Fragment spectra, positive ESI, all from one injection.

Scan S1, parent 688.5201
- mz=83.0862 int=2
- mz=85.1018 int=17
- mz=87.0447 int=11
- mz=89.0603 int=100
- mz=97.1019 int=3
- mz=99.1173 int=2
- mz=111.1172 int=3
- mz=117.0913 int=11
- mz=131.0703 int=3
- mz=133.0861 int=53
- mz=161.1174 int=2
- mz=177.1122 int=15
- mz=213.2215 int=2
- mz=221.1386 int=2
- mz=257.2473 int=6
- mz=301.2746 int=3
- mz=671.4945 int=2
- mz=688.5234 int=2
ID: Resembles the [M+NH4]+ spectrum of Polidocanol (CCCCCCCCCCCCOCCOCCOCCOCCOCCOCCOCCOCCOCCO, m/z 600.4681); the precursor differs by +C4H8O2. Formula C34H70O12, [M+NH4]+. The link is tentative. RT = 647 s.
Annotated peaks: m/z 688.5234 C34H74NO12+ precursor; m/z 671.4945 C34H71O12+ loss of NH3; m/z 301.2746 C18H37O3+; m/z 257.2473 C16H33O2+; m/z 221.1386 C10H21O5+; m/z 213.2215 C14H29O+; m/z 177.1122 C8H17O4+; m/z 161.1174 C8H17O3+; m/z 133.0861 C6H13O3+; m/z 131.0703 C6H11O3+; m/z 117.0913 C6H13O2+; m/z 111.1172 C8H15+; m/z 99.1173 C7H15+; m/z 97.1019 C7H13+; m/z 89.0603 C4H9O2+; m/z 87.0447 C4H7O2+; m/z 85.1018 C6H13+; m/z 83.0862 C6H11+

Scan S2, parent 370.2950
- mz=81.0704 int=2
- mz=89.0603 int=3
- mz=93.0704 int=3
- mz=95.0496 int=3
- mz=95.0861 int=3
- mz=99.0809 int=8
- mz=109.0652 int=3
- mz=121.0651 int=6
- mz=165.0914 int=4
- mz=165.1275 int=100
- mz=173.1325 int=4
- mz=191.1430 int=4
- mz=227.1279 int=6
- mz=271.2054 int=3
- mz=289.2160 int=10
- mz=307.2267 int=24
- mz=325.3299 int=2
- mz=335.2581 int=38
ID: The ion is C21H40NO4+. Confidence 1.00. RT = 648 s.
Annotated peaks: m/z 335.2581 C21H35O3+ loss of H2O + NH3; m/z 307.2267 C19H31O3+ loss of C2H9NO; m/z 289.2160 C19H29O2+ loss of C2H11NO2; m/z 227.1279 C12H19O4+; m/z 191.1430 C13H19O+; m/z 173.1325 C13H17+; m/z 165.1275 C11H17O+; m/z 121.0651 C8H9O+; m/z 99.0809 C6H11O+

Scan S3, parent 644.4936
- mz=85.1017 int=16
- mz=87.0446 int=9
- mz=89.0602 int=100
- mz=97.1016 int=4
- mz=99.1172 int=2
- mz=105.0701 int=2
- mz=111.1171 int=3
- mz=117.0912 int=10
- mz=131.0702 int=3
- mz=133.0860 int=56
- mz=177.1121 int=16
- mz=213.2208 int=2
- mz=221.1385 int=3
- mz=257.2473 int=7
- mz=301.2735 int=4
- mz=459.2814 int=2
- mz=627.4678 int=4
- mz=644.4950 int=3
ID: Level 3: related to the [M+NH4]+ ion of Polidocanol, CCCCCCCCCCCCOCCOCCOCCOCCOCCOCCOCCOCCOCCO, with +C2H4O (+44.0262 Da). So [M+NH4]+ of C32H66O11. The link is tentative. RT = 648 s.
Annotated peaks: m/z 644.4950 C32H70NO11+ precursor; m/z 627.4678 C32H67O11+ loss of NH3; m/z 459.2814 C20H43O11+; m/z 301.2735 C18H37O3+; m/z 257.2473 C16H33O2+; m/z 221.1385 C10H21O5+; m/z 213.2208 C14H29O+; m/z 177.1121 C8H17O4+; m/z 133.0860 C6H13O3+; m/z 131.0702 C6H11O3+; m/z 117.0912 C6H13O2+; m/z 111.1171 C8H15+; m/z 99.1172 C7H15+; m/z 97.1016 C7H13+; m/z 89.0602 C4H9O2+; m/z 87.0446 C4H7O2+; m/z 85.1017 C6H13+

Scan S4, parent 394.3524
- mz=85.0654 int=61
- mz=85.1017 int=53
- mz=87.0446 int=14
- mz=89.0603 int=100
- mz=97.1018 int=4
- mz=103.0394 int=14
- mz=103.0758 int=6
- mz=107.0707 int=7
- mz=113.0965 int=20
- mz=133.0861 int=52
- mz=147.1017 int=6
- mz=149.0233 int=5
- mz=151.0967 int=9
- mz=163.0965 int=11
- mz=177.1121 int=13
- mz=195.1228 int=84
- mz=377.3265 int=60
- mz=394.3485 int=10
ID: C21H48NO5+; most likely C21H44O5 as [M+NH4]+. No structure assigned. Likely class: Organooxygen compounds. Confidence 0.98. RT = 649 s.
Candidates for C21H44O5 [M+NH4]+, with the chance of each: 0.39 2-[2-[2-(2-tridecoxyethoxy)ethoxy]ethoxy]ethanol, CCCCCCCCCCCCCOCCOCCOCCOCCO; 0.11 2-[2-[2-[2-(11-methyldodecoxy)ethoxy]ethoxy]ethoxy]ethanol, CC(C)CCCCCCCCCCOCCOCCOCCOCCO; 0.03 CCCCCCCCCC(C)CCOCCOCCOCCOCCO (in silico); 0.47 not listed
Annotated peaks: m/z 394.3485 C21H48NO5+ precursor; m/z 377.3265 C21H45O5+ loss of NH3; m/z 195.1228 C8H19O5+; m/z 163.0965 C7H15O4+; m/z 151.0967 C6H15O4+; m/z 147.1017 C7H15O3+; m/z 113.0965 C7H13O+; m/z 107.0707 C4H11O3+; m/z 103.0758 C5H11O2+; m/z 103.0394 C4H7O3+; m/z 97.1018 C7H13+; m/z 87.0446 C4H7O2+; m/z 85.1017 C6H13+; m/z 85.0654 C5H9O+

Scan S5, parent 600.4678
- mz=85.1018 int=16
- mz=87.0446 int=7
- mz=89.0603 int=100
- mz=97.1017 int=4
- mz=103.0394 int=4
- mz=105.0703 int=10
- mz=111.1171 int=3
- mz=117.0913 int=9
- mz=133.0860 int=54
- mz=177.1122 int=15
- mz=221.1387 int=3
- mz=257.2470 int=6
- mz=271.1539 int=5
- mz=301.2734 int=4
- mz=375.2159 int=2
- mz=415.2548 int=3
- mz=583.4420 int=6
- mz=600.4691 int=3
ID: C30H66NO10+; most likely C30H62O10 as [M+NH4]+. No structure assigned. Likely class: Organooxygen compounds. Confidence 0.96. RT = 650 s.
Candidates for C30H62O10 [M+NH4]+, with the chance of each: 0.51 CCCCCCCCCCOCC(C)OCC(C)OCCOCCOCCOCCOCCOCCOCCO; 0.03 Polidocanol, CCCCCCCCCCCCOCCOCCOCCOCCOCCOCCOCCOCCOCCO; 0.46 not listed
Annotated peaks: m/z 600.4691 C30H66NO10+ precursor; m/z 583.4420 C30H63O10+ loss of NH3; m/z 301.2734 C18H37O3+; m/z 271.1539 C14H23O5+; m/z 257.2470 C16H33O2+; m/z 177.1122 C8H17O4+; m/z 133.0860 C6H13O3+; m/z 117.0913 C6H13O2+; m/z 105.0703 C8H9+; m/z 103.0394 C4H7O3+; m/z 97.1017 C7H13+; m/z 89.0603 C4H9O2+; m/z 87.0446 C4H7O2+; m/z 85.1018 C6H13+

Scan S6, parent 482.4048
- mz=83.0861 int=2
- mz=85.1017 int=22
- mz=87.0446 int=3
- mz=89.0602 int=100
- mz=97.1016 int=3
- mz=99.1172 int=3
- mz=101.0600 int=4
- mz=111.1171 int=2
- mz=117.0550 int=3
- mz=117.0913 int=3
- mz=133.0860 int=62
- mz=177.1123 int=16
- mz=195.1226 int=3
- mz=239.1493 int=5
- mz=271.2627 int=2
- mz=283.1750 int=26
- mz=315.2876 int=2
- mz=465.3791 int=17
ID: C25H56NO7+; most likely C25H52O7 as [M+NH4]+. No structure assigned. Likely class: Organooxygen compounds. Confidence 0.99. RT = 657 s.
Candidates for C25H52O7 [M+NH4]+, with the chance of each: 0.30 CCCCCCCCCCCCCOCCOCCOCCOCCOCCOCCO; 0.09 CC(C)CCCCCCCCCCOCCOCCOCCOCCOCCOCCO; 0.61 not listed
Annotated peaks: m/z 465.3791 C25H53O7+ loss of NH3; m/z 283.1750 C12H27O7+; m/z 239.1493 C10H23O6+; m/z 101.0600 C5H9O2+; m/z 85.1017 C6H13+

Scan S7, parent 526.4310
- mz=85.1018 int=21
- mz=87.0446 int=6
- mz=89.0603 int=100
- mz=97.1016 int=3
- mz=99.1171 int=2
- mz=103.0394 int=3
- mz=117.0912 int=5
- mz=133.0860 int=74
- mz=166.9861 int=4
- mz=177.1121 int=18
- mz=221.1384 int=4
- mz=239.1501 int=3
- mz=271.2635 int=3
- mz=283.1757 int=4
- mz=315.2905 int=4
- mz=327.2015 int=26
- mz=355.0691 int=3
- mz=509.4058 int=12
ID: C27H60NO8+; most likely C27H56O8 as [M+NH4]+. No structure assigned. Likely class: Organooxygen compounds. Confidence 0.96. RT = 657 s.
Candidates for C27H56O8 [M+NH4]+, with the chance of each: 0.19 CCCCCCCCCCCCCOCCOCCOCCOCCOCCOCCOCCO; 0.10 CCCCCCCCCCCC(C)OCCOCCOCCOCCOCCOCCOCCO (in silico); 0.71 not listed
Annotated peaks: m/z 509.4058 C27H57O8+ loss of NH3; m/z 327.2015 C14H31O8+; m/z 117.0912 C6H13O2+; m/z 87.0446 C4H7O2+; m/z 85.1018 C6H13+

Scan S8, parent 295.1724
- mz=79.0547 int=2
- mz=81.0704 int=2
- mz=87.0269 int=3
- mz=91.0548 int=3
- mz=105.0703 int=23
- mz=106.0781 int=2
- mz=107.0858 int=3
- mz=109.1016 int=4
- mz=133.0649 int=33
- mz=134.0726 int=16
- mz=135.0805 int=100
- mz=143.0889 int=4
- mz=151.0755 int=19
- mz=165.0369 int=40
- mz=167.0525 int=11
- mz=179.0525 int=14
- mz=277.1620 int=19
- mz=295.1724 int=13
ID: Best ion formula, uncertain: C17H27O2S+. Confidence 0.79. RT = 657 s.
Annotated peaks: m/z 295.1724 C17H27O2S+ precursor; m/z 277.1620 C17H25OS+ loss of H2O; m/z 179.0525 C10H11OS+; m/z 167.0525 C9H11OS+; m/z 165.0369 C9H9OS+; m/z 151.0755 C9H11O2+; m/z 135.0805 C9H11O+; m/z 134.0726 C9H10O+•; m/z 133.0649 C9H9O+; m/z 109.1016 C8H13+; m/z 105.0703 C8H9+

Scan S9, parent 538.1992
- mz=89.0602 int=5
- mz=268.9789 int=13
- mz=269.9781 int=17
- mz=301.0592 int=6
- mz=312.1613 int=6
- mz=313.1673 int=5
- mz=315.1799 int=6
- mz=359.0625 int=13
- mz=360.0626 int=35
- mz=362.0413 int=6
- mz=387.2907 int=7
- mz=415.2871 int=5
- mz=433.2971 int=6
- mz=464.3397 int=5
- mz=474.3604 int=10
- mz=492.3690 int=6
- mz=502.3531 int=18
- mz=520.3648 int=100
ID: Not annotated. RT = 659 s

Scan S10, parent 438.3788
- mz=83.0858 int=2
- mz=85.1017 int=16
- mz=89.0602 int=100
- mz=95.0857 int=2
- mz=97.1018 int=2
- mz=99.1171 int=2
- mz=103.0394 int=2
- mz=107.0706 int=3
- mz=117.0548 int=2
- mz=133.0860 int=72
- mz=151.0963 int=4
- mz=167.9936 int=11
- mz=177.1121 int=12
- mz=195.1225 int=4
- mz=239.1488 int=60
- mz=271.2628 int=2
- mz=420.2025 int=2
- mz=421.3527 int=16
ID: C23H52NO6+; most likely C23H48O6 as [M+NH4]+. No structure assigned. Likely class: Organooxygen compounds. Confidence 0.98. RT = 659 s.
Candidates for C23H48O6 [M+NH4]+, with the chance of each: 0.30 2-[2-[2-[2-(2-tridecoxyethoxy)ethoxy]ethoxy]ethoxy]ethanol, CCCCCCCCCCCCCOCCOCCOCCOCCOCCO; 0.70 not listed
Annotated peaks: m/z 421.3527 C23H49O6+ loss of NH3; m/z 239.1488 C10H23O6+; m/z 151.0963 C6H15O4+; m/z 85.1017 C6H13+

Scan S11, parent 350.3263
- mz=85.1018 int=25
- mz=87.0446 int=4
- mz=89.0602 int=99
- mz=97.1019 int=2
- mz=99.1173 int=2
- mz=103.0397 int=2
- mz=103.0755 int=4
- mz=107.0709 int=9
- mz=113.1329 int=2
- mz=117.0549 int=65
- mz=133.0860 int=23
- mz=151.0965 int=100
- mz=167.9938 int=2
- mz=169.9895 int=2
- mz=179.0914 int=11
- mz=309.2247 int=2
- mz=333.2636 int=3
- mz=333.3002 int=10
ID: C19H44NO4+; most likely C19H40O4 as [M+NH4]+. No structure assigned. Likely class: Organooxygen compounds. Confidence 0.99. RT = 659 s.
Candidates for C19H40O4 [M+NH4]+, with the chance of each: 0.48 2-[2-(2-tridecoxyethoxy)ethoxy]ethanol, CCCCCCCCCCCCCOCCOCCOCCO; 0.52 not listed
Annotated peaks: m/z 333.3002 C19H41O4+ loss of NH3; m/z 151.0965 C6H15O4+; m/z 117.0549 C5H9O3+; m/z 107.0709 C4H11O3+; m/z 87.0446 C4H7O2+; m/z 85.1018 C6H13+

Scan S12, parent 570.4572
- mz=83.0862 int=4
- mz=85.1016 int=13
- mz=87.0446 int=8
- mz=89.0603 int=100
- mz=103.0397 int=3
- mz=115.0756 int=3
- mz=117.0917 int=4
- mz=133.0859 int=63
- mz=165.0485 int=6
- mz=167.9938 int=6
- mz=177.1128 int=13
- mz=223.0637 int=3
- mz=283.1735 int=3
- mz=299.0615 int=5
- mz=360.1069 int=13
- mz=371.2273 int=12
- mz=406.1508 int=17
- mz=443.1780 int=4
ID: C29H64NO9+; most likely C29H60O9 as [M+NH4]+. No structure assigned. Likely class: Organooxygen compounds. Confidence 0.92. RT = 661 s.
Candidates for C29H60O9 [M+NH4]+, with the chance of each: 0.26 CCCCCCCCCCCC(C)OCCOCCOCCOCCOCCOCCOCCOCCO; 0.14 CCCCCCCCCCCCCOCCOCCOCCOCCOCCOCCOCCOCCO; 0.04 CCCCCCCCCCC(CC)OCCOCCOCCOCCOCCOCCOCCOCCO (in silico); 0.03 CCCCCCC(CCCCCC)OCCOCCOCCOCCOCCOCCOCCOCCO (in silico); 0.53 not listed
Annotated peaks: m/z 371.2273 C16H35O9+; m/z 177.1128 C8H17O4+; m/z 133.0859 C6H13O3+; m/z 89.0603 C4H9O2+; m/z 87.0446 C4H7O2+; m/z 85.1016 C6H13+

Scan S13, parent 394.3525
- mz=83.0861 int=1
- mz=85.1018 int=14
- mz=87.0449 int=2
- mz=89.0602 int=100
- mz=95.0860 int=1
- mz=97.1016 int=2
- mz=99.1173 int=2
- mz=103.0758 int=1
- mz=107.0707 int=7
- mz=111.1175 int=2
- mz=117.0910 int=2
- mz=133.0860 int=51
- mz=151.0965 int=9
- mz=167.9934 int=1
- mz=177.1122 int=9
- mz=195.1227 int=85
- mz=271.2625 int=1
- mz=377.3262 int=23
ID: C21H48NO5+; most likely C21H44O5 as [M+NH4]+. No structure assigned. Likely class: Organooxygen compounds. Confidence 0.96. RT = 662 s.
Candidates for C21H44O5 [M+NH4]+, with the chance of each: 0.13 2-[2-[2-(2-tridecoxyethoxy)ethoxy]ethoxy]ethanol, CCCCCCCCCCCCCOCCOCCOCCOCCO; 0.06 2-[2-[2-(2-tridecan-7-yloxyethoxy)ethoxy]ethoxy]ethanol, CCCCCCC(CCCCCC)OCCOCCOCCOCCO; 0.04 CCCCCCCCCCCC(C)OCCOCCOCCOCCO (in silico); 0.77 not listed
Annotated peaks: m/z 377.3262 C21H45O5+ loss of NH3; m/z 195.1227 C8H19O5+; m/z 151.0965 C6H15O4+; m/z 107.0707 C4H11O3+; m/z 85.1018 C6H13+

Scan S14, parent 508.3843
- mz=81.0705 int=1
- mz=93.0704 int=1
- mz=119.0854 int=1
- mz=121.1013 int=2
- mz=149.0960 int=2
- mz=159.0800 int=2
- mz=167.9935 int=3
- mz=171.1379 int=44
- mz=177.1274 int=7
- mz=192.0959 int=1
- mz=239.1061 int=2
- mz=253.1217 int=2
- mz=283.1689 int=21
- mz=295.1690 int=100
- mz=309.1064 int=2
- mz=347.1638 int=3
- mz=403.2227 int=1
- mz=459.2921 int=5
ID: Unknown. RT = 664 s

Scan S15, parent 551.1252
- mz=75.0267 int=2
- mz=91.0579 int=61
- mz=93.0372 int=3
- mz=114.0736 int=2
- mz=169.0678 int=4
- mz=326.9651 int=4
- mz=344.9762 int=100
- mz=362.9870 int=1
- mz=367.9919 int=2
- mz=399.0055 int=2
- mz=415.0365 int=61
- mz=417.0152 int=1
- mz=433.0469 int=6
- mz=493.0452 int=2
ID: Unknown. RT = 665 s

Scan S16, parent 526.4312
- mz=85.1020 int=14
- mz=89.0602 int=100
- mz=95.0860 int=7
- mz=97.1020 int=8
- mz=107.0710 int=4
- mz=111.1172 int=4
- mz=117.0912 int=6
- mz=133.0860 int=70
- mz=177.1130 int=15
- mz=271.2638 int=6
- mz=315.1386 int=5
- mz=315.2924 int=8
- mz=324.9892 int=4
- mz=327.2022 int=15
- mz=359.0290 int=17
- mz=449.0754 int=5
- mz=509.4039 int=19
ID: C27H60NO8+; most likely C27H56O8 as [M+NH4]+. No structure assigned. Likely class: Organooxygen compounds. Confidence 0.94. RT = 665 s.
Candidates for C27H56O8 [M+NH4]+, with the chance of each: 0.19 CCCCCCCCCCCCCOCCOCCOCCOCCOCCOCCOCCO; 0.10 CCCCCCCCCCCC(C)OCCOCCOCCOCCOCCOCCOCCO (in silico); 0.71 not listed
Annotated peaks: m/z 509.4039 C27H57O8+ loss of NH3; m/z 327.2022 C14H31O8+; m/z 271.2638 C17H35O2+; m/z 117.0912 C6H13O2+; m/z 111.1172 C8H15+; m/z 97.1020 C7H13+; m/z 95.0860 C7H11+; m/z 85.1020 C6H13+

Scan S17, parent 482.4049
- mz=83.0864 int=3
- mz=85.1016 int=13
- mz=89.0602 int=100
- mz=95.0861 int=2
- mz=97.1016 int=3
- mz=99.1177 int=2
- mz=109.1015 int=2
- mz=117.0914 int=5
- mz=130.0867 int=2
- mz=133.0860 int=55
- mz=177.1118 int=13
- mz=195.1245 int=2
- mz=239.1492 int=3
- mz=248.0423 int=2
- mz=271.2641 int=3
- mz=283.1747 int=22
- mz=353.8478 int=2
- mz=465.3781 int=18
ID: C25H56NO7+; most likely C25H52O7 as [M+NH4]+. No structure assigned. Likely class: Organooxygen compounds. Confidence 0.98. RT = 666 s.
Candidates for C25H52O7 [M+NH4]+, with the chance of each: 0.30 CCCCCCCCCCCCCOCCOCCOCCOCCOCCOCCO; 0.09 CC(C)CCCCCCCCCCOCCOCCOCCOCCOCCOCCO; 0.61 not listed
Annotated peaks: m/z 465.3781 C25H53O7+ loss of NH3; m/z 283.1747 C12H27O7+; m/z 117.0914 C6H13O2+; m/z 85.1016 C6H13+

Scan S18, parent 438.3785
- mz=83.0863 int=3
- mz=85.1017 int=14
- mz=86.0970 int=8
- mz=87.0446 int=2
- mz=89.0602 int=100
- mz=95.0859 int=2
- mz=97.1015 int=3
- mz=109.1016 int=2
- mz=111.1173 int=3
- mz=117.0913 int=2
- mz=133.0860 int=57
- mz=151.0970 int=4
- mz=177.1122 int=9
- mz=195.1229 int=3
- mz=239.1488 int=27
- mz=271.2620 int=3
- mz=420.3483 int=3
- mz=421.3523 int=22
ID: C23H52NO6+; most likely C23H48O6 as [M+NH4]+. No structure assigned. Likely class: Organooxygen compounds. Confidence 0.98. RT = 666 s.
Candidates for C23H48O6 [M+NH4]+, with the chance of each: 0.30 2-[2-[2-[2-(2-tridecoxyethoxy)ethoxy]ethoxy]ethoxy]ethanol, CCCCCCCCCCCCCOCCOCCOCCOCCOCCO; 0.70 not listed
Annotated peaks: m/z 421.3523 C23H49O6+ loss of NH3; m/z 239.1488 C10H23O6+; m/z 151.0970 C6H15O4+; m/z 85.1017 C6H13+

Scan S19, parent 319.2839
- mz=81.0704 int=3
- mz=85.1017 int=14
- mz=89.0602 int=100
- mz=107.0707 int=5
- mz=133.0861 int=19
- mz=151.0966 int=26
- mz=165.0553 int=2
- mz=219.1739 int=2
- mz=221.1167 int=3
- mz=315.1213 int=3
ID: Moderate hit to Triethylene Glycol Monododecyl Ether, CCCCCCCCCCCCOCCOCCOCCO; C18H38O4 as [M+H]+. The formula is firmer than the structure. Chain, branch and double-bond positions are not determined. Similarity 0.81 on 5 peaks. RT = 671 s.
Annotated peaks: m/z 151.0966 C6H15O4+; m/z 107.0707 C4H11O3+; m/z 85.1017 C6H13+

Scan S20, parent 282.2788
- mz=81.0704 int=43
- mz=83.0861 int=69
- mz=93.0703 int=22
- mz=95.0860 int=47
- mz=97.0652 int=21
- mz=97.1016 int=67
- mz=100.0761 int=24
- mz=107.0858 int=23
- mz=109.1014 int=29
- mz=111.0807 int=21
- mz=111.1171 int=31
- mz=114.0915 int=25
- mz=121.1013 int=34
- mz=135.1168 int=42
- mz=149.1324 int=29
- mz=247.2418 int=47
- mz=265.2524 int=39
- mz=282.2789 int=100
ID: The ion is C18H36NO+. Likely class: Fatty Acyls. Confidence 1.00. RT = 672 s.
Annotated peaks: m/z 282.2789 C18H36NO+ precursor; m/z 265.2524 C18H33O+ loss of NH3; m/z 247.2418 C18H31+ loss of H2O + NH3; m/z 149.1324 C11H17+; m/z 135.1168 C10H15+; m/z 121.1013 C9H13+; m/z 114.0915 C6H12NO+; m/z 111.1171 C8H15+; m/z 111.0807 C7H11O+; m/z 109.1014 C8H13+; m/z 107.0858 C8H11+; m/z 100.0761 C5H10NO+; m/z 97.1016 C7H13+; m/z 97.0652 C6H9O+; m/z 95.0860 C7H11+; m/z 93.0703 C7H9+; m/z 83.0861 C6H11+; m/z 81.0704 C6H9+

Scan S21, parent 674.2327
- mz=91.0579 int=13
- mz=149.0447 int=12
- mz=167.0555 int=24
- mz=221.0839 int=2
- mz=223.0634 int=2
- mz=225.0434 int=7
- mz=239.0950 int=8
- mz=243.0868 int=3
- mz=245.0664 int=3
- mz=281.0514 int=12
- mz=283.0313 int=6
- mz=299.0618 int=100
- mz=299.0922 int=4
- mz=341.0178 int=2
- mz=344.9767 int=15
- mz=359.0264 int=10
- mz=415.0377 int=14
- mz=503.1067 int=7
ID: Unassigned. RT = 686 s

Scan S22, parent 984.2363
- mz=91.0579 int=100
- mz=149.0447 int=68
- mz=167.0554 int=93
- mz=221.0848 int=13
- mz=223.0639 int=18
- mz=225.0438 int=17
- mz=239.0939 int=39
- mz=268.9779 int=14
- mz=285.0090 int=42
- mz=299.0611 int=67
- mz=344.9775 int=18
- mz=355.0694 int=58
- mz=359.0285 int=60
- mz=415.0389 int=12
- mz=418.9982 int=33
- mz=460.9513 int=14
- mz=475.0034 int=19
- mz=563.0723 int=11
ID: No confident match or formula. RT = 698 s

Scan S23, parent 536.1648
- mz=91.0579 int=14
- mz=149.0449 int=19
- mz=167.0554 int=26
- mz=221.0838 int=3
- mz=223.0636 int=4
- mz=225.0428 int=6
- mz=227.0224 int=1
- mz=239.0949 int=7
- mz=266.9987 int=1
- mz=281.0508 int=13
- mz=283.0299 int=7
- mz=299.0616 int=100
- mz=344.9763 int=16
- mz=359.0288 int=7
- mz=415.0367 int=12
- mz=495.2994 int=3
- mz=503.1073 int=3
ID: No annotation. RT = 707 s

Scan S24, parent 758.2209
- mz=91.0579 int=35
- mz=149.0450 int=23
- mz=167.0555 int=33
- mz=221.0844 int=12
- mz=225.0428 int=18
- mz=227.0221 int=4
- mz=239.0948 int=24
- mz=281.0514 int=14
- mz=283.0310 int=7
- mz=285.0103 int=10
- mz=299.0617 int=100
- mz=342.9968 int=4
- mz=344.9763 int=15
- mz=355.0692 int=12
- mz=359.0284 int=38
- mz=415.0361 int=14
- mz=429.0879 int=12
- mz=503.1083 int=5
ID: Unknown. RT = 710 s

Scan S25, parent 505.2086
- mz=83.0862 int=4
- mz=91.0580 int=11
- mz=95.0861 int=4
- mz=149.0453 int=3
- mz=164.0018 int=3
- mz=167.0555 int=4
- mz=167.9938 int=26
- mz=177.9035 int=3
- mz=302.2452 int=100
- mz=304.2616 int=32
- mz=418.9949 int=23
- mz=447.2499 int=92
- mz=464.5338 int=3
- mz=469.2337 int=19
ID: Unknown. RT = 715 s

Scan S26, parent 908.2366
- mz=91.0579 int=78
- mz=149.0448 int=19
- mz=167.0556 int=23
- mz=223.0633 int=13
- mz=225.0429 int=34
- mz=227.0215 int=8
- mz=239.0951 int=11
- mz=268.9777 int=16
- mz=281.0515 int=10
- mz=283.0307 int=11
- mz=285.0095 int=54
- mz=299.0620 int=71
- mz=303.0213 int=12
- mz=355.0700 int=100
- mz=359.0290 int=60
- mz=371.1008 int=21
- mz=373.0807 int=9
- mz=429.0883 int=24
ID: Unknown. RT = 721 s

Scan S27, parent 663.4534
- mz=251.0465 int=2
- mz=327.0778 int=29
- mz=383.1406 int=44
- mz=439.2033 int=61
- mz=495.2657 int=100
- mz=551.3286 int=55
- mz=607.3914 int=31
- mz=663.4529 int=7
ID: [M+H]+, C42H63O4P, CC(C)(C)c1ccc(OP(=O)(Oc2ccc(C(C)(C)C)cc2C(C)(C)C)Oc2ccc(C(C)(C)C)cc2C(C)(C)C)c(C(C)(C)C)c1, Tris(2,4-di-tert-butylphenyl)phosphate [level 2]. (Organic acids and derivatives / Organic phosphoric acids and derivatives). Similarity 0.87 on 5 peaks. RT = 729 s.
Annotated peaks: m/z 663.4529 C42H64O4P+ precursor; m/z 607.3914 C38H56O4P+ loss of C4H8; m/z 551.3286 C34H48O4P+; m/z 495.2657 C30H40O4P+; m/z 439.2033 C26H32O4P+; m/z 383.1406 C22H24O4P+

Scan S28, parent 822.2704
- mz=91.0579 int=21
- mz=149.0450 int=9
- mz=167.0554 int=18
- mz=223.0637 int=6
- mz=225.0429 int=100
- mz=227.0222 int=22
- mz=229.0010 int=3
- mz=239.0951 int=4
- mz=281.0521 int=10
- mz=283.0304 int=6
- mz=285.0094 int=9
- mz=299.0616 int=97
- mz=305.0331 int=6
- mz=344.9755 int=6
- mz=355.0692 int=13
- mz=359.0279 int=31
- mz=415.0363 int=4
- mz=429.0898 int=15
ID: Unknown. RT = 730 s

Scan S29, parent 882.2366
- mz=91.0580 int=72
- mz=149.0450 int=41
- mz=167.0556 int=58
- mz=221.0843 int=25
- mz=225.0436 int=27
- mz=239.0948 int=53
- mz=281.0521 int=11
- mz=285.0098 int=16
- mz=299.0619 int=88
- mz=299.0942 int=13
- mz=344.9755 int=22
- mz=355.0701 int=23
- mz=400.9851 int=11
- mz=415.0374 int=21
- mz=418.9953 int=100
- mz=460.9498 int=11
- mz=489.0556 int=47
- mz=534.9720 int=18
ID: Unknown. RT = 741 s

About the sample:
Source given for the study: environmental samples
Acquired on: Q Exactive
Run details: depth (m): 10; extract: solid phase extraction (PPL), methanol elution; setting: reef; material: seawater dissolved organic matter; method: C18 reverse phase, Q Exactive
Study: DOM samples from Aruba 2019
